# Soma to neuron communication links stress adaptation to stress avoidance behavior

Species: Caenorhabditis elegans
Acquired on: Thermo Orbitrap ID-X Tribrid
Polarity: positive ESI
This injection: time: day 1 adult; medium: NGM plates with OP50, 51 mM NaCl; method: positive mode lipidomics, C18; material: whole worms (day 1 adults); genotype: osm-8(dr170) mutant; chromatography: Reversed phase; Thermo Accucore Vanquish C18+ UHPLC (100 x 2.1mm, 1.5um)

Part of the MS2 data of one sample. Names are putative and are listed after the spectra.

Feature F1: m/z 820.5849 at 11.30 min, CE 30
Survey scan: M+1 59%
184.0733:100[C5H15NO4P+] 86.0963:4
Feature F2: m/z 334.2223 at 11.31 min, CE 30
97.0645:100[C6H9O+] 101.0595:61[C5H9O2+] 113.0597:43[C6H9O2+] 131.0697:43[C6H11O3+] 61.0248:33
Feature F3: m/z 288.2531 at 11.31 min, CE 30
106.0860:100[C4H12NO2+ (loss of C12H22O)] 88.0755:53[C4H10NO+] 227.2001:36[C14H27O2+ (loss of C2H7NO)] 275.8814:22 75.0919:18 236.1931:18
Feature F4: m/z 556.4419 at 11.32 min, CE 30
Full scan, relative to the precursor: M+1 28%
133.0860:100[C6H13O3+] 89.0596:90[C4H9O2+] 503.5569:38 489.0555:32 71.0812:30 63.0783:28
Feature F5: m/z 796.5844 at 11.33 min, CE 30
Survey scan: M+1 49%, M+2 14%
184.0734:100[C5H15NO4P+] 86.0963:3
Feature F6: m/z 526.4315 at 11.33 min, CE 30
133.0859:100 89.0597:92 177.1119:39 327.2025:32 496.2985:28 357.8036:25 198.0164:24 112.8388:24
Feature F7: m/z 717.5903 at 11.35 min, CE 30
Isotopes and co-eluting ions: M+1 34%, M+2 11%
184.0731:100[C5H15NO4P+] 184.0517:4
Feature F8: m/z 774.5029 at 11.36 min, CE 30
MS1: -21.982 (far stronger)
633.4885:100[C38H68NO4P+•] 164.0085:47[C2H8NNaO4P+] 120.9666:40 611.5063:37 350.4301:27 184.0747:27[C12H10NO+] 263.9781:26[C9H6NaO6P+•] 748.3979:25
Feature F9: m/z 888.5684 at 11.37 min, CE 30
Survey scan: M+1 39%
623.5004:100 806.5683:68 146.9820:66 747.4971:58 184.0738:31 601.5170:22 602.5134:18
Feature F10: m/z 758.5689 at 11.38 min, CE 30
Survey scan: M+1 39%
184.0732:100[C5H15NO4P+]
Feature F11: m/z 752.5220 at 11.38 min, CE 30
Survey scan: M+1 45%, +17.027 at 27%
611.5034:100[C40H67O4+ (loss of C2H8NO4P)] 327.2896:83[C20H39O3+] 95.0854:22[C7H11+] 81.0697:16[C6H9+] 612.5095:13 91.0542:11[C7H7+] 109.1013:11[C8H13+] 93.0699:11[C7H9+] 131.0853:10[C10H11+] 201.1641:9[C15H21+] 79.0540:8[C6H7+] 145.1006:8[C11H13+] 253.2543:7 133.1019:7[C10H13+] 107.0854:7[C8H11+] 117.0697:6[C9H9+] 97.1011:6[C7H13+] 83.0854:6[C6H11+] 85.1010:6[C6H13+] 105.0698:5[C8H9+] 119.0852:5[C9H11+] 121.1003:5[C9H13+] 296.2937:4 630.6835:4 173.1324:4 350.1943:3 652.5234:3
Feature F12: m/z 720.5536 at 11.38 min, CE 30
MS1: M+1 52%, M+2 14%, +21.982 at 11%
184.0731:100[C5H15NO4P+]
Feature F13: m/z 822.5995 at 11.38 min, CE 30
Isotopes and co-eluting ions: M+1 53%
184.0732:100[C5H15NO4P+] 185.0763:5 86.0962:4
Feature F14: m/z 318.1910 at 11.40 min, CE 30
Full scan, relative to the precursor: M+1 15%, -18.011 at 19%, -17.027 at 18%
99.0440:100[C5H7O2+] 115.0757:53[C6H11O2+] 157.0863:51[C8H13O3+ (loss of C7H15NO3)] 250.1713:44 183.8805:41
Feature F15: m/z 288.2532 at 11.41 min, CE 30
106.0858:100[C4H12NO2+ (loss of C12H22O)] 88.0755:49[C4H10NO+] 227.2016:32 56.9487:23
Feature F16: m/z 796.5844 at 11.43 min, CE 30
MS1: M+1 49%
184.0734:100[C5H15NO4P+] 86.0963:3
Feature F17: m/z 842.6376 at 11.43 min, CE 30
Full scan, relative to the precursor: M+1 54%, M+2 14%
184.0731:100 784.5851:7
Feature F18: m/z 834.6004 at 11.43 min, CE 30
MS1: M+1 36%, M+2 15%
184.0731:100[C5H15NO4P+]
Feature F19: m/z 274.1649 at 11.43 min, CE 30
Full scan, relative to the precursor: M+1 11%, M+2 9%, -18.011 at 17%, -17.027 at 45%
239.1266:100[C13H19O4+ (loss of H2O + NH3)] 193.1218:83[C12H17O2+ (loss of CH7NO3)] 211.1323:64[C12H19O3+ (loss of CH5NO2)] 221.1173:55[C13H17O3+ (loss of 2 H2O + NH3)] 164.9750:48
Feature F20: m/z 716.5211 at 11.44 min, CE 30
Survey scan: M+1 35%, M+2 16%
575.5026:100[C37H67O4+ (loss of C2H8NO4P)] 576.5079:12 95.0854:9[C7H11+] 83.0855:8[C6H11+] 109.1013:8[C8H13+] 135.1171:8[C10H15+] 121.1016:7[C9H13+] 265.2524:6[C18H33O+] 81.0699:6[C6H9+] 237.2223:5 97.1011:5[C7H13+] 184.0732:4 107.0851:3 137.1322:3 149.1321:3 123.1174:3
Feature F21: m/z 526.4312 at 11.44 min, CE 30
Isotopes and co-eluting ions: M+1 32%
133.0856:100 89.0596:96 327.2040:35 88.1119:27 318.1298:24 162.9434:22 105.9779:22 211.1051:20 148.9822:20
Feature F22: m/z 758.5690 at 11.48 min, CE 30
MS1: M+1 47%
184.0733:100[C5H15NO4P+]

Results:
F1 (820.5849): C47H83NO8P+; most likely C47H82NO8P as [M+H]+. No structure assigned.
F2 (334.2223): The ion is C16H32NO6+.
F3 (288.2531): [M+H]+ of C16H33NO3: Lauryl diethanolamide, CCCCCCCCCCCC(=O)N(CCO)CCO, or an isomer much like it. Class: Fatty Acyls.
Structure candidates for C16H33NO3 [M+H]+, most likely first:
  Lauryl diethanolamide, CCCCCCCCCCCC(=O)N(CCO)CCO 0.15
  none of these 0.85
F4 (556.4419): C28H62NO9+; most likely C28H58O9 as [M+NH4]+. No structure assigned.
Structure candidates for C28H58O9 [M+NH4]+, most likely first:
  Octaethylene glycol monododecyl ether, CCCCCCCCCCCCOCCOCCOCCOCCOCCOCCOCCOCCO 0.49
  CCCCCCCOCCOCCOCCOCCOCCOCCOCCOCCOCCCCC 0.10
  CCCCCCOCCOCCOCCOCCOCCOCCOCCOCCOCCCCCC 0.04
  none of these 0.37
F5 (796.5844): Tentative composition C45H83NO8P+.
F6 (526.4315): C27H60NO8+; most likely C27H56O8 as [M+NH4]+. No structure assigned.
Structure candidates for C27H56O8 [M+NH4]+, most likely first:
  CCCCCCCCCCCCCOCCOCCOCCOCCOCCOCCOCCO 0.19
  CCCCCCCCCCCC(C)OCCOCCOCCOCCOCCOCCOCCO (in silico) 0.10
  none of these 0.71
F7 (717.5903): Lipid: SM 35:1;O2 (C40H81N2O6P, [M+H]+).
F8 (774.5029): The ion is C42H74NNaO8P+. Class: Glycerophospholipids.
F9 (888.5684): No confident match or formula.
F10 (758.5689): [M+H]+ of PC 34:2, C42H80NO8P.
F11 (752.5220): Level 3: PE 37:5 | C42H74NO8P | [M+H]+.
F12 (720.5536): [M+H]+ of PC 31:0, C39H78NO8P (rule-based lipid annotation). Sum composition; the individual chains are not resolved.
F13 (822.5995): The ion is C47H85NO8P+.
F14 (318.1910): The ion is C15H28NO6+.
F15 (288.2532): [M+H]+ of C16H33NO3: Lauryl diethanolamide, CCCCCCCCCCCC(=O)N(CCO)CCO, or an isomer much like it.
Structure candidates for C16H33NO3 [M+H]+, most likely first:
  Lauryl diethanolamide, CCCCCCCCCCCC(=O)N(CCO)CCO 0.16
  none of these 0.84
F16 (796.5844): Tentative composition C45H83NO8P+.
F17 (842.6376): Unassigned.
F18 (834.6004): [M+H]+ of PC 40:6, C48H84NO8P.
F19 (274.1649): The ion is C13H24NO5+.
F20 (716.5211): PE 34:2, C39H74NO8P, [M+H]+; phosphatidylethanolamine by its class-specific fragments.
F21 (526.4312): The ion is C27H60NO8+.
F22 (758.5690): [M+H]+ of PC 34:2, C42H80NO8P.
